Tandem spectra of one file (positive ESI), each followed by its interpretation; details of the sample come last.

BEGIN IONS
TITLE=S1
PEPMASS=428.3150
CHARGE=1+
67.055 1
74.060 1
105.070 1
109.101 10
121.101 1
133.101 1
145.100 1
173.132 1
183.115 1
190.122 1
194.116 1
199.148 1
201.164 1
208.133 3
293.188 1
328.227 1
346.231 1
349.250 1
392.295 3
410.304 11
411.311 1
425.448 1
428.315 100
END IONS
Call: Ion formula probably C27H42NO3+. Class: Prenol lipids. Retention 482 s.
Chance of each structure for C27H41NO3 [M+H]+: CC(C)=CC=CC(C)C1CCC2(C)CC3C4=C(CCC12)C(=O)N(CCO)C4CC3(C)O: 0.24; not listed: 0.76
Fragment ions: 67.055: C5H7+; 74.060: C3H8NO+; 105.070: C8H9+; 109.101: C8H13+; 121.101: C9H13+; 133.101: C10H13+; 145.100: C11H13+; 173.132: C13H17+; 183.115: C14H15+; 190.122: C12H16NO+; 194.116: C11H16NO2+; 199.148: C15H19+; 201.164: C15H21+; 208.133: C12H18NO2+; 328.227: C21H30NO2+; 349.250: C25H33O+ (loss of C2H9NO2); 392.295: C27H38NO+ (loss of 2 H2O); 410.304: C27H40NO2+ (loss of H2O); 428.315: C27H42NO3+ precursor

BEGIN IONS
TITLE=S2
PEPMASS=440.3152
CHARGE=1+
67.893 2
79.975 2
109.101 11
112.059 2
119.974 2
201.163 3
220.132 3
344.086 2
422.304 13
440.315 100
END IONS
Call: The ion is C28H42NO3+. Retention 484 s.
Fragment ions: 109.101: C8H13+; 201.163: C15H21+; 220.132: C13H18NO2+; 422.304: C28H40NO2+ (loss of H2O); 440.315: C28H42NO3+ precursor

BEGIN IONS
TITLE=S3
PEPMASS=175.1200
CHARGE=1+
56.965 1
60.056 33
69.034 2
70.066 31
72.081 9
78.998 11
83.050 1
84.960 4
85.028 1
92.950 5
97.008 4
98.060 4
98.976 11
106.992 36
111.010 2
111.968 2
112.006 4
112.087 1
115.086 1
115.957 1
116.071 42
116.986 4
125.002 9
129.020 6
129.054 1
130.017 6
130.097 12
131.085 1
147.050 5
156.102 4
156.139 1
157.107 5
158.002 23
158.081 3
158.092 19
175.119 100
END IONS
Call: Likely formula C6H14N4O2 ([M+H]+, ion C6H15N4O2+). Retention 81 s.
Chance of each structure for C6H14N4O2 [M+H]+: Arginine, NC(N)=NCCCC(N)C(=O)O: 0.48; not listed: 0.52
Fragment ions: 70.066: C4H8N+; 72.081: C4H10N+; 98.060: C5H8NO+ (loss of CH7N3O); 116.071: C5H10NO2+ (loss of CH5N3); 130.097: C5H12N3O+ (loss of CH3NO); 158.092: C6H12N3O2+ (loss of NH3); 175.119: C6H15N4O2+ precursor

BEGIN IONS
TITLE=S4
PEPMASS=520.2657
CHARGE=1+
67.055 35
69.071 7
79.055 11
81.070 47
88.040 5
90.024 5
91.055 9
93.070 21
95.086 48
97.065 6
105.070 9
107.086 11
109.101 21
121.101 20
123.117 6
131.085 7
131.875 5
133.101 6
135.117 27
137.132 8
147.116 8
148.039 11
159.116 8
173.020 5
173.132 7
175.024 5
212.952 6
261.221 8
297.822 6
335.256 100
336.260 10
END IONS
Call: Likely formula C24H42NO9P ([M+H]+, ion C24H43NO9P+). Class: Glycerophospholipids. Retention 498 s.
Fragment ions: 67.055: C5H7+; 69.071: C5H9+; 79.055: C6H7+; 81.070: C6H9+; 88.040: C3H6NO2+; 91.055: C7H7+; 93.070: C7H9+; 95.086: C7H11+; 97.065: C6H9O+; 105.070: C8H9+; 107.086: C8H11+; 109.101: C8H13+; 121.101: C9H13+; 123.117: C9H15+; 131.085: C10H11+; 133.101: C10H13+; 135.117: C10H15+; 137.132: C10H17+; 147.116: C11H15+; 148.039: C8H6NO2+; 159.116: C12H15+; 173.020: C3H10O6P+; 173.132: C13H17+; 175.024: C6H7O6+; 261.221: C18H29O+; 335.256: C21H35O3+

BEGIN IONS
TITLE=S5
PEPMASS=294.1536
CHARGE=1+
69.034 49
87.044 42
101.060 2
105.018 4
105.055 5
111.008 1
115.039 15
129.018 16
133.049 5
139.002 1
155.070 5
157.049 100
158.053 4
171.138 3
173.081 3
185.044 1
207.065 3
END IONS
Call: Likely formula C12H20O7 ([M+NH4]+, ion C12H24NO7+). Retention 472 s.
Chance of each structure for C12H20O7 [M+NH4]+: 3R-[3R-(3R-Hydroxybutyryloxy)-butyryloxy)buteric acid, CC(O)CC(=O)OC(C)CC(=O)OC(C)CC(=O)O: 0.36; 2-[3-(4-hydroxybutanoyloxy)butanoyloxy]butanoic acid, CCC(OC(=O)CC(C)OC(=O)CCCO)C(=O)O: 0.11; CCOC(=O)COC(=O)CC(C)OC(=O)CC(C)O: 0.04; not listed: 0.49
Fragment ions: 69.034: C4H5O+; 87.044: C4H7O2+; 105.018: C3H5O4+; 105.055: C4H9O3+; 115.039: C5H7O3+; 129.018: C5H5O4+; 133.049: C5H9O4+; 155.070: C8H11O3+; 157.049: C7H9O4+

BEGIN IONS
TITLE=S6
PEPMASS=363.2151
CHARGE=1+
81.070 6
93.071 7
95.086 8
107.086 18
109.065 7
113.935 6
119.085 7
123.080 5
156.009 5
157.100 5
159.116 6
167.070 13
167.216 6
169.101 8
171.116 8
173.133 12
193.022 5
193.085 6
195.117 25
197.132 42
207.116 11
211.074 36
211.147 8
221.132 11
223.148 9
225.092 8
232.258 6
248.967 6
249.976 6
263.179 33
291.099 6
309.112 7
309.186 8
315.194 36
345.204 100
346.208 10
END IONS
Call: Likely formula C21H30O5 ([M+H]+, ion C21H31O5+). Retention 474 s.
Chance of each structure for C21H30O5 [M+H]+: Hydrocortisone, CC12CCC(=O)C=C1CCC1C2C(O)CC2(C)C1CCC2(O)C(=O)CO: 0.48; CC12CCC(O)CC1=CCC1C2CCC2(C)C3C4COC3OC(O)C12O4: 0.09; Hirundigenin, CC12OCC3OC4(O)C5CC=C6CC(O)CCC6(C)C5CCC4(CO1)C32: 0.06; CC(=O)C1(O)CCC2C3C(O)C(=O)C4CC(O)C=CC4(C)C3CCC21C: 0.05; not listed: 0.32
Fragment ions: 81.070: C6H9+; 93.071: C7H9+; 95.086: C7H11+; 107.086: C8H11+; 109.065: C7H9O+; 119.085: C9H11+; 123.080: C8H11O+; 157.100: C12H13+; 159.116: C12H15+; 167.070: C9H11O3+; 169.101: C13H13+; 171.116: C13H15+; 173.133: C13H17+; 193.085: C11H13O3+; 195.117: C15H15+; 197.132: C15H17+; 211.147: C16H19+; 263.179: C20H23+; 309.186: C21H25O2+ (loss of 3 H2O); 315.194: C20H27O3+ (loss of CH4O2); 345.204: C21H29O4+ (loss of H2O)

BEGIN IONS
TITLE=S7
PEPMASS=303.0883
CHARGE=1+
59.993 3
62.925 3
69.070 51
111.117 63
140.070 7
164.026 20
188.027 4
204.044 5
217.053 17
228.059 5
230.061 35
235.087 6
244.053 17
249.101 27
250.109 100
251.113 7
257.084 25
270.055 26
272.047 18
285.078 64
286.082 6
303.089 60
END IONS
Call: Likely formula C16H15ClN2O2 ([M+H]+, ion C16H16ClN2O2+). Retention 453 s.
Chance of each structure for C16H15ClN2O2 [M+H]+: 8-Chlororugulovasine A, CNC1Cc2c[nH]c3c(Cl)ccc(c23)C12C=C(C)C(=O)O2: 0.49; not listed: 0.51
Fragment ions: 69.070: C5H9+; 140.070: C7H10NO2+; 164.026: C9H7ClN+; 217.053: C12H10ClN2+ (loss of C4H6O2); 230.061: C13H11ClN2+•; 244.053: C14H11ClNO+ (loss of C2H5NO); 249.101: C16H13N2O+ (loss of H3ClO); 250.109: C16H14N2O+•; 257.084: C15H14ClN2+ (loss of CH2O2); 270.055: C15H11ClN2O+•; 272.047: C15H11ClNO2+ (loss of CH5N); 285.078: C16H14ClN2O+ (loss of H2O); 303.089: C16H16ClN2O2+ precursor

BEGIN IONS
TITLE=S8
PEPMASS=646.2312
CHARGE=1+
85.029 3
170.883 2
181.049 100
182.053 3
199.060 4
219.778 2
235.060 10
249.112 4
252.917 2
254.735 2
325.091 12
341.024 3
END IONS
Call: Likely formula C28H36O16 ([M+NH4]+, ion C28H40NO16+). Class: Tannins. Retention 455 s.
Fragment ions: 181.049: C9H9O4+; 235.060: C12H11O5+; 325.091: C15H17O8+

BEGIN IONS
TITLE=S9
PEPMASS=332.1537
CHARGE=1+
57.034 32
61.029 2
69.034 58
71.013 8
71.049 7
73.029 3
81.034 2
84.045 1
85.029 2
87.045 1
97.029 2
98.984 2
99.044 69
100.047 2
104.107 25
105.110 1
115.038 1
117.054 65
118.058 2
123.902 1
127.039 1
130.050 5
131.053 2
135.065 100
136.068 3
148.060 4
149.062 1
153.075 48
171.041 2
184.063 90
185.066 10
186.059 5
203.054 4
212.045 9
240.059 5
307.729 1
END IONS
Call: The ion is C11H26NO10+. Retention 92 s.
Fragment ions: 57.034: C3H5O+; 69.034: C4H5O+; 71.013: C3H3O2+; 71.049: C4H7O+; 99.044: C5H7O2+; 117.054: C5H9O3+; 135.065: C5H11O4+; 153.075: C5H13O5+; 203.054: C8H11O6+

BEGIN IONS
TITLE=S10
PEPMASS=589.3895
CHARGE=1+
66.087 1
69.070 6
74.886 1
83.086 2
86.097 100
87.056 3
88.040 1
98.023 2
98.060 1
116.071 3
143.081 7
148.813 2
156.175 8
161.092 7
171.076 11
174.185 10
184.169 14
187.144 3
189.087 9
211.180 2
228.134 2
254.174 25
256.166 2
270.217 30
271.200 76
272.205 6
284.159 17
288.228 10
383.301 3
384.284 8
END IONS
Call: Likely formula C27H52N6O8 ([M+H]+, ion C27H53N6O8+). Retention 467 s.
Fragment ions: 69.070: C5H9+; 86.097: C5H12N+; 143.081: C6H11N2O2+; 156.175: C10H22N+; 161.092: C6H13N2O3+; 171.076: C7H11N2O3+; 174.185: C10H24NO+; 184.169: C11H22NO+; 254.174: C14H24NO3+; 270.217: C14H28N3O2+; 271.200: C14H27N2O3+; 288.228: C14H30N3O3+

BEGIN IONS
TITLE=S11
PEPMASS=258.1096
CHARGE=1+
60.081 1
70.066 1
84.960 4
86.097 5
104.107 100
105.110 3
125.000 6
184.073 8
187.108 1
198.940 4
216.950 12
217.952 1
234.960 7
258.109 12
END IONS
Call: Level 2: Glycero-3-phosphocholine | C8H20NO6P | [M+H]+ | C[N+](C)(C)CCOP(=O)([O-])OCC(O)CO. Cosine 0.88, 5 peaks. Retention 85 s.
Fragment ions: 60.081: C3H10N+; 86.097: C5H12N+; 104.107: C5H14NO+; 125.000: C2H6O4P+; 184.073: C5H15NO4P+ (loss of C3H6O2); 258.109: C8H21NO6P+ precursor

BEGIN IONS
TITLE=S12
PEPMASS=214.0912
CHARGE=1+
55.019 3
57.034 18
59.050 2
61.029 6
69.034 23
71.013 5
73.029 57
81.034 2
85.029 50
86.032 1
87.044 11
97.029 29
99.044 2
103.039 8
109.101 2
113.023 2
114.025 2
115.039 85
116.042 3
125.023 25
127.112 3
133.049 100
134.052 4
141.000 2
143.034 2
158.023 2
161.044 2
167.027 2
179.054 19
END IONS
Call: Likely formula C6H12O7 ([M+NH4]+, ion C6H16NO7+). Retention 102 s.
Chance of each structure for C6H12O7 [M+NH4]+: Gluconic acid, O=C(O)C(O)C(O)C(O)C(O)CO: 0.49; 1-(dioxiran-3-yl)pentane-1,2,3,4,5-pentol, OCC(O)C(O)C(O)C(O)C1OO1: 0.07; 2,3,4,4,5-pentahydroxyhexanoic acid, CC(O)C(O)(O)C(O)C(O)C(=O)O: 0.06; 2,3,4,4,6-pentahydroxyhexanoic acid, O=C(O)C(O)C(O)C(O)(O)CCO: 0.06; not listed: 0.32
Fragment ions: 57.034: C3H5O+; 61.029: C2H5O2+; 69.034: C4H5O+; 71.013: C3H3O2+; 73.029: C3H5O2+; 85.029: C4H5O2+; 87.044: C4H7O2+; 97.029: C5H5O2+; 103.039: C4H7O3+; 115.039: C5H7O3+ (loss of CH9NO4); 125.023: C6H5O3+ (loss of H11NO4); 133.049: C5H9O4+ (loss of CH7NO3); 179.054: C6H11O6+ (loss of H2O + NH3)

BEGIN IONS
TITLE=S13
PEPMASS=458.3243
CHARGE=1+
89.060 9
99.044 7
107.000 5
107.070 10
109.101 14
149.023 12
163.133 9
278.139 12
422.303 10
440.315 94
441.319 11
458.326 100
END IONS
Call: Ion formula probably C28H44NO4+. Retention 482 s.
Fragment ions: 99.044: C5H7O2+; 107.070: C4H11O3+; 109.101: C8H13+; 149.023: C8H5O3+; 163.133: C8H19O3+; 278.139: C15H20NO4+; 422.303: C28H40NO2+ (loss of 2 H2O); 440.315: C28H42NO3+ (loss of H2O); 458.326: C28H44NO4+ precursor

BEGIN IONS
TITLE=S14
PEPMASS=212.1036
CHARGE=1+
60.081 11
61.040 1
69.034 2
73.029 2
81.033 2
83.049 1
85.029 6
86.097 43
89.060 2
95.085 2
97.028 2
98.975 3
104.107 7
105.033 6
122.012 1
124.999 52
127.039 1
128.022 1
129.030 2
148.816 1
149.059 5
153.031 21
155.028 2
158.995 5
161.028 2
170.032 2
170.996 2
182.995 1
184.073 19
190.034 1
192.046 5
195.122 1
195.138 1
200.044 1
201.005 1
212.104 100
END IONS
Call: The ion is C7H19NO4P+. Retention 91 s.
Chance of each structure for C7H19NO4P [M]+: 2-[ethoxy(hydroxy)phosphoryl]oxyethyl-trimethylazanium, CCOP(=O)(O)OCC[N+](C)(C)C: 0.32; not listed: 0.68
Fragment ions: 60.081: C3H10N+; 69.034: C4H5O+; 86.097: C5H12N+; 95.085: C7H11+; 104.107: C5H14NO+; 105.033: C7H5O+; 124.999: C2H6O4P+ (loss of C5H13N); 129.030: C2H10O4P+ (loss of C5H9N); 153.031: C4H10O4P+ (loss of C3H9N); 184.073: C5H15NO4P+ (loss of C2H4); 212.104: C7H19NO4P+ precursor

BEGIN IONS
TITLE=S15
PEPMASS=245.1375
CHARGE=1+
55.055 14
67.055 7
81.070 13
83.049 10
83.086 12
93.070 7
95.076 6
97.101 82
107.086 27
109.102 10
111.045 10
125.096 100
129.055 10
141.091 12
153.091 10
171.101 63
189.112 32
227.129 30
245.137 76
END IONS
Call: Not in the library, but it fragments like Azelaic acid (O=C(O)CCCCCCCC(=O)O) offset by +56.0262 = +C3H4O. That gives C12H20O5 ([M+H]+). The scaffold is a hypothesis. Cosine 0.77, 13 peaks. Retention 471 s.
Fragment ions: 55.055: C4H7+; 67.055: C5H7+; 81.070: C6H9+; 83.049: C5H7O+; 83.086: C6H11+; 93.070: C7H9+; 97.101: C7H13+; 107.086: C8H11+; 109.102: C8H13+; 111.045: C6H7O2+; 125.096: C8H13O+; 129.055: C6H9O3+; 141.091: C8H13O2+; 153.091: C9H13O2+ (loss of C3H8O3); 171.101: C9H15O3+ (loss of C3H6O2); 189.112: C9H17O4+ (loss of C3H4O); 227.129: C12H19O4+ (loss of H2O); 245.137: C12H21O5+ precursor

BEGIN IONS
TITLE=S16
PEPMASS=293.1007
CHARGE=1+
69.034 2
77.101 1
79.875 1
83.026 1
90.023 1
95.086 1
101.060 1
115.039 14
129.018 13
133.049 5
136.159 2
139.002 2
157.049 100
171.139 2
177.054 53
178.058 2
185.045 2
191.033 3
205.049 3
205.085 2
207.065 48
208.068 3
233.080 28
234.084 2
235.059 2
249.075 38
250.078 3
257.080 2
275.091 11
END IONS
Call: Likely formula C15H16O6 ([M+H]+, ion C15H17O6+). Retention 464 s.
Fragment ions: 115.039: C5H7O3+; 129.018: C5H5O4+; 133.049: C5H9O4+; 157.049: C7H9O4+; 177.054: C10H9O3+; 207.065: C11H11O4+ (loss of C4H6O2); 233.080: C13H13O4+ (loss of C2H4O2); 249.075: C13H13O5+ (loss of C2H4O); 275.091: C15H15O5+ (loss of H2O)

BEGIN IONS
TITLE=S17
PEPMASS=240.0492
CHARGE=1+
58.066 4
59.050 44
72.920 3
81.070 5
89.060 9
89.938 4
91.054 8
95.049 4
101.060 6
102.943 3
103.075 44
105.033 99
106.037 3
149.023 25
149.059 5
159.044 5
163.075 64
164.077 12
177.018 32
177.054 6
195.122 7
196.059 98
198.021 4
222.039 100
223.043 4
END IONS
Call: The ion is C10H10NO6+. Retention 458 s.
Fragment ions: 91.054: C7H7+; 95.049: C6H7O+; 105.033: C7H5O+; 149.023: C8H5O3+ (loss of C2H5NO3); 149.059: C9H9O2+ (loss of CHNO4); 177.018: C9H5O4+ (loss of CH5NO2); 196.059: C9H10NO4+ (loss of CO2); 222.039: C10H8NO5+ (loss of H2O)

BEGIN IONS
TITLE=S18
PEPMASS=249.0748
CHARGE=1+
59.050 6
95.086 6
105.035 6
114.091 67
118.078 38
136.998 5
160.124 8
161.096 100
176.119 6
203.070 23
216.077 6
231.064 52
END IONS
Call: Likely formula C13H12O5 ([M+H]+, ion C13H13O5+). Retention 488 s.
Fragment ions: 59.050: C3H7O+; 118.078: C9H10+•; 161.096: C11H13O+ (loss of C2O4); 203.070: C12H11O3+ (loss of CH2O2); 231.064: C13H11O4+ (loss of H2O)

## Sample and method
The study covers: Bacteria, Fungi
Mass spectrometer: Q Exactive Plus
Preparation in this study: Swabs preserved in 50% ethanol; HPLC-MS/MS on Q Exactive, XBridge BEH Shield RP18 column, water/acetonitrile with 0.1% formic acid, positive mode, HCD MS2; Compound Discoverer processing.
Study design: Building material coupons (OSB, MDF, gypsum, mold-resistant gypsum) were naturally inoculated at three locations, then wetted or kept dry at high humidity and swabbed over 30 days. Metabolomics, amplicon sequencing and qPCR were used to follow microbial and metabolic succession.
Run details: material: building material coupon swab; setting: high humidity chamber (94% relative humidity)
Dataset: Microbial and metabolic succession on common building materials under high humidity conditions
Keywords: metabolomics, built environment
MassIVE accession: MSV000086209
